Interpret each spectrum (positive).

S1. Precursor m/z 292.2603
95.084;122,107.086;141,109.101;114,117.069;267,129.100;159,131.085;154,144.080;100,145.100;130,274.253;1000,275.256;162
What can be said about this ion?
Ion formula probably C19H34NO+. Estimated probability 0.84. Eluted at 543 s.
Peak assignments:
  274.253 = C19H32N+ (H2O lost)
  145.100 = C11H13+ (C8H21NO lost)
  131.085 = C10H11+ (C9H23NO lost)
  117.069 = C9H9+ (C10H25NO lost)
  109.101 = C8H13+ (C11H21NO lost)
  107.086 = C8H11+ (C11H23NO lost)
  95.084 = C7H11+ (C12H23NO lost)

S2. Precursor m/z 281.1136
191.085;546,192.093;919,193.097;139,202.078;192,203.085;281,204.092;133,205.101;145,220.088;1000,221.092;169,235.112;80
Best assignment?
Level 4: C18H16O3 | [M+H]+. Eluted at 572 s.
Peak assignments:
  235.112 = C17H15O+ (CH2O2 lost)
  205.101 = C16H13+ (C2H4O3 lost)
  203.085 = C16H11+ (C2H6O3 lost)
  191.085 = C15H11+ (C3H6O3 lost)

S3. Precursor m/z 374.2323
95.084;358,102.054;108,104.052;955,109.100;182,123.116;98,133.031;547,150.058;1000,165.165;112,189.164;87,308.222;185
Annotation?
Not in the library, but it fragments like 3-hydroxytetradecanoyl cysteine (CCCCCCCCCCCC(O)CC(=O)NC(CS)C(=O)O) offset by +26.0157 = +C2H2. So [M+H]+ of C19H35NO4S. The link is tentative. Eluted at 589 s.
Peak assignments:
  150.058 = C5H12NO2S+
  133.031 = C5H9O2S+
  123.116 = C9H15+
  109.100 = C8H13+
  104.052 = C4H10NS+
  102.054 = C4H8NO2+
  95.084 = C7H11+

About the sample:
Sample origin: Photorhabdus or Xenorhabdus
Acquired on: impact
Preparation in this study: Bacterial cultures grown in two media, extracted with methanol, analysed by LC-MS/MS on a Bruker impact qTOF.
Run details: extract: methanol; material: bacterial culture extract; method: Bruker impact qTOF LC-MS/MS
Title: PhotoXeno Thai screen
